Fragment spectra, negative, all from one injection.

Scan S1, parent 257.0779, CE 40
80.964[289]  82.029[189](C4H4NO-)  84.044[96](C4H6NO-)
109.039[40]  109.075[58](C6H9N2-)  113.024[99](C5H5O3-)
113.070[65](C5H9N2O-)  116.927[32]  127.050[162](C5H7N2O2-)
128.034[1000](C5H6NO3-)  169.097[157](C8H13N2O2- loss of C2O4)  186.124[31]
195.075[60](C9H11N2O3- loss of CH2O3)  213.087[112](C9H13N2O4- loss of CO2)  225.007[67]
239.066[483](C10H11N2O5- loss of H2O)  257.077[452](C10H13N2O6- precursor)
What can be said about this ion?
The ion is C10H13N2O6-. Confidence 1.00. RT = 1.5 min

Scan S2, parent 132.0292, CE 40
71.012[134](C3H3O2- loss of CH3NO2)  88.039[1000](C3H6NO2- loss of CO2)  114.019[51](C4H4NO3- loss of H2O)
115.002[289](C4H3O4- loss of NH3)  132.028[494](C4H6NO4- precursor)
Identity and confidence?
The ion is C4H6NO4-. Class: Carboxylic acids and derivatives. Confidence 0.92. RT = 1.5 min

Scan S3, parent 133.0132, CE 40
71.013[506](C3H3O2- loss of CH2O3)  72.992[113](C2HO3- loss of C2H4O2)  89.023[81](C3H5O3- loss of CO2)
100.933[37]  115.002[1000](C4H3O4- loss of H2O)  115.920[214]
133.013[440](C4H5O5- precursor)
What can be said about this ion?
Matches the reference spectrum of Malic acid. Formula C4H6O5, ion [M-H]-, structure O=C(O)CC(O)C(=O)O. RT = 1.5 min

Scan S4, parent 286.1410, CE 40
70.029[191](C3H4NO-)  74.023[22]  80.964[38]
88.039[69](C3H6NO2-)  96.008[114](C4H2NO2-)  108.046[25]
114.018[637](C4H4NO3-)  114.091[209](C6H12NO-)  116.927[31]
117.018[37](C4H5O4-)  131.045[25]  141.065[29](C6H9N2O2-)
141.102[246](C7H13N2O-)  153.102[50](C8H13N2O-)  171.113[325](C8H15N2O2-)
216.770[64]  286.141[1000](C12H20N3O5- precursor)
What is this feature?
The ion is C12H20N3O5-. Confidence 0.98. RT = 1.5 min

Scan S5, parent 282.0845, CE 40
107.034[35](C3H7O4-)  108.019[98](C4H2N3O-)  133.014[287]
150.041[1000](C5H4N5O- from *n1cnc2c(O)nc(=N)[nH]c21)  161.071[52]  178.097[79]
216.023[32]  222.085[45]  282.082[395](C10H12N5O5- precursor)
What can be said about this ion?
Guanosine, C10H13N5O5, [M-H]-, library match (level 2). SMILES N=c1nc(O)c2ncn(C3OC(CO)C(O)C3O)c2[nH]1. RT = 1.5 min

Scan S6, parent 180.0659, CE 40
59.013[80](C2H3O2-)  60.016[32]  71.013[19]
72.008[84](C2H2NO2-)  85.028[31]  86.032[65]
89.024[23]  90.027[24]  93.033[73](C6H5O- loss of C3H5NO2)
106.042[28]  107.049[106](C7H7O- loss of C2H3NO2)  119.049[443](C8H7O- loss of CH3NO2)
132.037[60]  134.060[23](C8H8NO- loss of CH2O2)  136.075[327](C8H10NO- loss of CO2)
162.048[147]  163.039[285](C9H7O3- loss of NH3)  180.064[1000](C9H10NO3- precursor)
What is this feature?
Level 3: C9H11NO3 | [M-H]- | Tyrosine or isomer | NC(Cc1ccc(O)cc1)C(=O)O Ambiguous: 3-Hydroxyphenylalanine (NC(Cc1cccc(O)c1)C(=O)O) fits too. RT = 1.5 min

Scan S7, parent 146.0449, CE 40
102.055[1000](C4H8NO2- loss of CO2)  128.034[550](C5H6NO3- loss of H2O)  146.045[422](C5H8NO4- precursor)
Annotation?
[M-H]- of C5H9NO4: glutamic acid, NC(CCC(=O)O)C(=O)O. Confidence 0.96. RT = 1.5 min.
Candidates for C5H9NO4 [M-H]-, with the chance of each: glutamic acid, NC(CCC(=O)O)C(=O)O 0.96 | other 0.04

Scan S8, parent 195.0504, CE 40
57.033[62](C3H5O-)  59.013[148](C2H3O2-)  71.013[83](C3H3O2-)
72.992[30](C2HO3-)  75.008[717](C2H3O3-)  80.964[573]
85.028[61](C4H5O2-)  87.008[136](C3H3O3-)  89.023[27](C3H5O3-)
96.958[70]  99.008[176](C4H3O3- loss of C2H8O4)  129.018[414](C5H5O4- loss of CH6O3)
159.029[29](C6H7O5- loss of 2 H2O)  177.040[59](C6H9O6- loss of H2O)  195.051[1000](C6H11O7- precursor)
Best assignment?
Level 3: C6H12O7 | [M-H]- | Gluconic acid or isomer | O=C(O)C(O)C(O)C(O)C(O)CO. RT = 1.5 min

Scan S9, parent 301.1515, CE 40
70.029[119](C3H4NO-)  73.040[78](C2H5N2O-)  74.023[28]
80.964[26]  88.039[37](C3H6NO2-)  96.008[374](C4H2NO2-)
113.035[77](C4H5N2O2-)  114.018[385](C4H4NO3-)  127.050[25](C5H7N2O2-)
129.102[120](C6H13N2O-)  131.045[164](C4H7N2O3-)  141.102[24]
168.112[44](C8H14N3O-)  169.097[114](C8H13N2O2-)  186.124[625](C8H16N3O2-)
266.114[70](C12H16N3O4- loss of H2O + NH3)  283.141[192]  301.151[1000](C12H21N4O5- precursor)
Best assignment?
The ion is C12H21N4O5-. Confidence 1.00. RT = 1.5 min

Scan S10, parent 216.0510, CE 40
75.008[56](C2H3O3-)  84.044[88](C4H6NO-)  86.024[1000](C3H4NO2-)
87.008[90](C3H3O3-)  100.076[54](C5H10NO-)  110.060[57](C6H8NO-)
128.071[150](C6H10NO2- loss of C2O4)  154.049[76](C7H8NO3- loss of CH2O3)  172.061[895](C7H10NO4- loss of CO2)
186.058[32]  198.040[64](C8H8NO5- loss of H2O)  216.050[367](C8H10NO6- precursor)
What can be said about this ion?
The ion is C8H10NO6-. Class: Carboxylic acids and derivatives. Confidence 1.00. RT = 1.5 min

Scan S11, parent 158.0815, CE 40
72.008[24](C2H2NO2- loss of C5H10O)  72.044[33](C3H6NO- loss of C4H6O2)  79.956[47]
86.024[33](C3H4NO2- loss of C4H8O)  86.059[21](C4H8NO- loss of C3H4O2)  99.925[18]
102.055[51](C4H8NO2- loss of C3H4O)  114.055[144](C5H8NO2- loss of C2H4O)  114.091[210](C6H12NO- loss of CO2)
116.070[70](C5H10NO2- loss of C2H2O)  125.928[28]  130.086[43](C6H12NO2- loss of CO)
147.847[18]  156.102[44]  158.081[1000](C7H12NO3- precursor)
Which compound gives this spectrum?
The ion is C7H12NO3-. Confidence 1.00. RT = 1.5 min

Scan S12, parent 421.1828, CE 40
78.958[58]  84.045[50](C4H6NO-)  102.055[331](C4H8NO2-)
128.034[853](C5H6NO3-)  129.102[152](C6H13N2O-)  130.086[733](C6H12NO2-)
146.045[117](C5H8NO4-)  171.149[132](C9H19N2O-)  197.128[85](C10H17N2O2-)
215.139[248](C10H19N2O3-)  215.772[64]  241.117[176](C11H17N2O4-)
259.130[619](C11H19N2O5-)  301.141[65]  331.150[783](C14H23N2O7- loss of C3H6O3)
361.160[78](C15H25N2O8- loss of C2H4O2)  403.168[55](C17H27N2O9- loss of H2O)  421.182[1000](C17H29N2O10- precursor)
Best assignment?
Ion C17H29N2O10-, likely [M-H]- of C17H30N2O10; structure open. Confidence 0.95. RT = 1.5 min.
Candidates for C17H30N2O10 [M-H]-, with the chance of each: N-Fructosyl isoleucylglutamate, CCC(C)C(NCC1(O)OCC(O)C(O)C1O)C(=O)NC(CCC(=O)O)C(=O)O 0.09 | CC(C)CC(NCC(=O)C(O)C(O)C(O)CO)C(=O)NC(CCC(=O)O)C(=O)O (in silico) 0.06 | CCC(C)C(NCC(=O)C(O)C(O)C(O)CO)C(=O)NC(CCC(=O)O)C(=O)O (in silico) 0.04 | CCC(C)C(NC1(CO)OCC(O)C(O)C1O)C(=O)NC(CCC(=O)O)C(=O)O 0.04 | other 0.77

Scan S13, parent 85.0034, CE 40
55.018[12]  57.033[9]  57.992[46](CNO2- loss of HCN)
85.003[1000](C2HN2O2- precursor)
Annotation?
Ion C2HN2O2-, likely [M-H]- of C2H2N2O2; structure open. Confidence 0.99. RT = 1.5 min.
Candidates for C2H2N2O2 [M-H]-, with the chance of each: 1-cyano-N-hydroxyformamide, N#CC(=O)NO 0.15 | 1,2,4-oxadiazol-3-one, O=c1nco[nH]1 0.06 | 1,2,5-oxadiazol-3-one, Oc1cnon1 (in silico) 0.03 | other 0.76

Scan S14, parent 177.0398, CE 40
59.013[83](C2H3O2-)  71.013[50](C3H3O2-)  71.049[165](C4H7O-)
75.008[92](C2H3O3-)  78.958[91]  85.028[85](C4H5O2- loss of C2H4O4)
87.008[1000](C3H3O3- loss of C3H6O3)  87.044[88](C4H7O2- loss of C2H2O4)  89.023[547](C3H5O3- loss of C3H4O3)
105.018[55]  115.039[286](C5H7O3- loss of CH2O3)  129.018[51](C5H5O4- loss of CH4O2)
131.034[61]  133.040[35]  159.029[46](C6H7O5- loss of H2O)
177.040[965](C6H9O6- precursor)
Best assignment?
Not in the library, but it fragments like Citramalic acid (CC(O)(CC(=O)O)C(=O)O) offset by +30.0106 = +CH2O. Ion C6H9O6-, neutral C6H10O6. The scaffold is a hypothesis. RT = 1.5 min

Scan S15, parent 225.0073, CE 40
80.964[1000](HO3S-)  85.028[60](C4H5O2-)  113.023[219](C5H5O3-)
143.034[81](C6H7O4- loss of H2O3S)  144.908[388]  181.100[38]
225.007[397](C6H9O7S- precursor)
What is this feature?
Ion C6H9O7S-, likely [M-H]- of C6H10O7S; structure open. Confidence 0.93. RT = 1.5 min

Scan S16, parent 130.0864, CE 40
84.081[8](C5H10N- loss of CH2O2)  88.039[31](C3H6NO2- loss of C3H6)  130.086[1000](C6H12NO2- precursor)
What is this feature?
The ion is C6H12NO2-. Class: Carboxylic acids and derivatives. Confidence 1.00. RT = 1.5 min

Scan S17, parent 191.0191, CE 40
57.033[50](C3H5O-)  80.964[42]  85.028[255](C4H5O2-)
87.008[407](C3H3O3-)  111.008[1000](C5H3O3- loss of CH4O4)  129.018[64](C5H5O4- loss of CH2O3)
173.008[31](C6H5O6- loss of H2O)  191.020[208](C6H7O7- precursor)
What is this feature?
Neutral formula C6H8O7 ([M-H]-); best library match Citric acid, SMILES O=C(O)CC(O)(CC(=O)O)C(=O)O. RT = 1.5 min

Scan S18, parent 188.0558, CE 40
58.029[211](C2H4NO-)  59.013[379](C2H3O2-)  72.044[208](C3H6NO-)
74.024[227](C2H4NO2-)  80.964[377]  87.008[425](C3H3O3-)
100.039[1000](C4H6NO2- loss of C3H4O3)  100.076[226](C5H10NO- loss of C2O4)  102.055[713](C4H8NO2- loss of C3H2O3)
114.091[256]  126.055[795](C6H8NO2- loss of CH2O3)  128.034[838](C5H6NO3- loss of C2H4O2)
142.086[490]  144.065[638](C6H10NO3- loss of CO2)  144.100[312]
144.122[112]  170.044[584](C7H8NO4- loss of H2O)  188.054[596](C7H10NO5- precursor)
Annotation?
The ion is C7H10NO5-. Confidence 1.00. RT = 1.5 min

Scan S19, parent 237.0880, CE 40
73.040[845](C2H5N2O-)  80.964[127]  96.959[181]
103.919[41]  107.048[28](C7H7O-)  116.927[178]
117.018[148]  119.049[212](C8H7O-)  131.044[50](C4H7N2O3-)
163.038[70](C9H7O3- loss of C2H6N2O)  180.065[241](C9H10NO3- loss of C2H3NO)  193.096[79](C10H13N2O2- loss of CO2)
237.087[1000](C11H13N2O4- precursor)
Best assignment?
Tentative: Gly-Tyr (C11H14N2O4, [M-H]-), NCC(O)=NC(Cc1ccc(O)cc1)C(=O)O, or a close isomer. RT = 1.5 min

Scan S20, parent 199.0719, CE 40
78.958[33]  82.029[178](C4H4NO-)  84.044[36](C4H6NO-)
88.039[137](C3H6NO2-)  96.969[42]  99.055[149](C4H7N2O-)
112.040[28](C5H6NO2- loss of C3H5NO2)  116.927[45]  126.041[23]
127.050[118](C5H7N2O2- loss of C3H4O2)  127.085[28]  155.081[615](C7H11N2O2- loss of CO2)
199.071[1000](C8H11N2O4- precursor)
Annotation?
The ion is C8H11N2O4-. Confidence 1.00. RT = 1.5 min
